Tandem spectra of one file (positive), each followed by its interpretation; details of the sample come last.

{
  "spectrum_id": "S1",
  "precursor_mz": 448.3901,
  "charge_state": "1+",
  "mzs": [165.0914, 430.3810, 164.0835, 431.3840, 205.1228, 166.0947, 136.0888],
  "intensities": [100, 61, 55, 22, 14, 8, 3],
  "ion": ["C10H13O2+", "C27H48N3O+ loss of H2O", "C10H12O2+•", "", "C13H17O2+", "", ""]
}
Ion C27H50N3O2+; neutral C27H49N3O2, RDBE 5; structure open. Elutes at 6.5 min.

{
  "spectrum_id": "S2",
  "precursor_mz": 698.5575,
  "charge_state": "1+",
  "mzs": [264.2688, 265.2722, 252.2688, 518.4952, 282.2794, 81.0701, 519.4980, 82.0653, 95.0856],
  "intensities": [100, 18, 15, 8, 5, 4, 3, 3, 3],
  "ion": ["C18H34N+", "", "C17H34N+", "C34H64NO2+ loss of C6H12O6", "C18H36NO+", "", "", "", ""]
}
hexosylceramide; HexCer 18:1;O2/16:1; C40H75NO8; [M+H]+. Elutes at 6.5 min.

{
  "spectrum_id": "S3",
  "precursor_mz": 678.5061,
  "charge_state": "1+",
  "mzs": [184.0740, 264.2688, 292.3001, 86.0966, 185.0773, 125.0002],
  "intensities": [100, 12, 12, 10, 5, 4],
  "ion": ["C5H15NO4P+", "C18H34N+", "C20H38N+", "C5H12N+", "", "C2H6O4P+"]
}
phosphatidylcholine; PC 28:0; C36H72NO8P; [M+H]+. Elutes at 6.6 min.

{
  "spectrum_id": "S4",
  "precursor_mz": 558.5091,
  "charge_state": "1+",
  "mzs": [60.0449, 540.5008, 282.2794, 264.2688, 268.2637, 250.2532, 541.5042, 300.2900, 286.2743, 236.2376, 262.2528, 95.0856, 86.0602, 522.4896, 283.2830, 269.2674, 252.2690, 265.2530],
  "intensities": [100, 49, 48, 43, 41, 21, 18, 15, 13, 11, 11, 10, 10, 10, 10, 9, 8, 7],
  "ion": ["C2H6NO+", "C33H66NO4+ loss of H2O", "C18H36NO+", "C18H34N+", "C17H34NO+", "C17H32N+", "", "C18H38NO2+", "C17H36NO2+", "C16H30N+", "C18H32N+", "C7H11+", "C4H8NO+", "C33H64NO3+ loss of 2 H2O", "", "", "C17H34N+", "C18H33O+"]
}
Likely formula C33H67NO5 ([M+H]+, ion C33H68NO5+). Likely class: Sphingolipids. Estimated probability 0.99. Elutes at 6.6 min.

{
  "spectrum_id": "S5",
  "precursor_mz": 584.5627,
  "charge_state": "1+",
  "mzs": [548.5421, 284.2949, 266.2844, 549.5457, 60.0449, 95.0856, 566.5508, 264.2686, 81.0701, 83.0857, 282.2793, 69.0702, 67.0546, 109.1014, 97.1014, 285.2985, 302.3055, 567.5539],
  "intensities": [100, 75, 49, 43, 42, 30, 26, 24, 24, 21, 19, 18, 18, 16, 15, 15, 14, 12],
  "ion": ["C36H70NO2+ loss of 2 H2O", "C18H38NO+", "C18H36N+", "", "C2H6NO+", "C7H11+", "C36H72NO3+ loss of H2O", "C18H34N+", "C6H9+", "C6H11+", "C18H36NO+", "C5H9+", "C5H7+", "C8H13+", "C7H13+", "", "C18H40NO2+", ""]
}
Level 4: C36H73NO4 | [M+H]+. Elutes at 6.6 min.

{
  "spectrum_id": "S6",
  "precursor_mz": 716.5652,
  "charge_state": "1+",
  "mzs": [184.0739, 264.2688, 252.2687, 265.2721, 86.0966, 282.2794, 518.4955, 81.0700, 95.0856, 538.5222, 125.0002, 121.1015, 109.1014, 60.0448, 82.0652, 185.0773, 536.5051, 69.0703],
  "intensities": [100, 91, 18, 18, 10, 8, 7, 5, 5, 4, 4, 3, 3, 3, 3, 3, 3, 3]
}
No annotation. Elutes at 6.7 min.

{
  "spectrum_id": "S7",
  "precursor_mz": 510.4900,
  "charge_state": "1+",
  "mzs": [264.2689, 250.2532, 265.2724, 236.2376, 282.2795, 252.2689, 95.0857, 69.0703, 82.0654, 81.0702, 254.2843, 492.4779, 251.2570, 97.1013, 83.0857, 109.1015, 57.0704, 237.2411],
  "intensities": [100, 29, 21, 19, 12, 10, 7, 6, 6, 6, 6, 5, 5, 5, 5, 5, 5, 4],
  "ion": ["C18H34N+", "C17H32N+", "", "C16H30N+", "C18H36NO+", "C17H34N+", "C7H11+", "C5H9+", "C5H8N+", "C6H9+", "C17H36N+", "C32H62NO2+ loss of H2O", "", "C7H13+", "C6H11+", "C8H13+", "C4H9+", ""]
}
Lipid: Cer 18:1;O2/14:0 (C32H63NO3, [M+H]+). Elutes at 6.8 min.

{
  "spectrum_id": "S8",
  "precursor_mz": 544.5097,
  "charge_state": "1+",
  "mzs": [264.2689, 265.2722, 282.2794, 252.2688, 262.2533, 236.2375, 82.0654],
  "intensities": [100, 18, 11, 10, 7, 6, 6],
  "ion": ["C18H34N+", "", "C18H36NO+", "C17H34N+", "C18H32N+", "C16H30N+", "C5H8N+"]
}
Level 3: Cer 18:1;O2/18:2 | C36H67NO3 | [M+H-H2O]+. Elutes at 7.0 min.

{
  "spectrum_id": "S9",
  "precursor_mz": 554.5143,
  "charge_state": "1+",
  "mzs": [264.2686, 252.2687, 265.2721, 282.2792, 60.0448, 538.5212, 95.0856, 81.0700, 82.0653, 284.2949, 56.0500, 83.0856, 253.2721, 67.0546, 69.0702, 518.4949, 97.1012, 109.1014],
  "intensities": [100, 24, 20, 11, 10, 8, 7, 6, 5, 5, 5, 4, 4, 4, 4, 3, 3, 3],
  "ion": ["C18H34N+", "C17H34N+", "", "C18H36NO+", "C2H6NO+", "", "C7H11+", "C6H9+", "C5H8N+", "C18H38NO+", "C3H6N+", "C6H11+", "", "C5H7+", "", "", "", ""]
}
Composition C34H68NO4+; not identified further. Estimated probability 1.00. Elutes at 7.1 min.

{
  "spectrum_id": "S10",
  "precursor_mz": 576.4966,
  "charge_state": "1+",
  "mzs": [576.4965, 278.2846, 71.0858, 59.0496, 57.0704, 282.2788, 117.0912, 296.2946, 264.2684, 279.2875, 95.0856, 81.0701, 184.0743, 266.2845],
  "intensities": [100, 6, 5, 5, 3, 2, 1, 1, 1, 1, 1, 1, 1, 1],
  "ion": ["C34H67NNaO4+ (precursor)", "C19H36N+", "C5H11+", "C3H7O+", "C4H9+", "C18H36NO+", "C6H13O2+", "C19H38NO+", "C18H34N+", "", "C7H11+", "C6H9+", "", "C18H36N+"]
}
Lipid Cer 34:1;O3 (C34H67NO4, [M+Na]+); chains and positions are not fixed. This ion alone may not settle the call. Estimated probability 0.92. Elutes at 7.1 min.

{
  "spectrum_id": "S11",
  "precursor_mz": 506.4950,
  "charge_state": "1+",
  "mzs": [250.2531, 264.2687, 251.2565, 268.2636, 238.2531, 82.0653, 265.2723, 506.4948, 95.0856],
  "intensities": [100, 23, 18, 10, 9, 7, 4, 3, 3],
  "ion": ["C17H32N+", "C18H34N+", "", "C17H34NO+", "C16H32N+", "C5H8N+", "", "C33H64NO2+ (precursor)", ""]
}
Likely formula C33H65NO3 ([M+H-H2O]+, ion C33H64NO2+). Likely class: Sphingolipids. Estimated probability 0.98. Elutes at 7.2 min.

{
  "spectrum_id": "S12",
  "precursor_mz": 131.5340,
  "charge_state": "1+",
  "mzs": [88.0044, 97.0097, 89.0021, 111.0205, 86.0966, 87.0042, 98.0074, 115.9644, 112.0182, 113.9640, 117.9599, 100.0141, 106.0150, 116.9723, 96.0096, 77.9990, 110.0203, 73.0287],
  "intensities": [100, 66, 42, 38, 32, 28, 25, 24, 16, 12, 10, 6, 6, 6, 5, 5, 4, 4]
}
Unassigned. Elutes at 7.3 min.

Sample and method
Source: Mus musculus
Acquired on: Q-Exactive
Study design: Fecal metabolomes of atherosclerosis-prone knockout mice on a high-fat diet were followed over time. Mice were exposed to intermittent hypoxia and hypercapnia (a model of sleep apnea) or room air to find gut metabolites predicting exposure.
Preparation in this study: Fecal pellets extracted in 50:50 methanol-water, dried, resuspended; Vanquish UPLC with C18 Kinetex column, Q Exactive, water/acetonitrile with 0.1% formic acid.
Sample: material: feces
Project: assorted dataset
Accession: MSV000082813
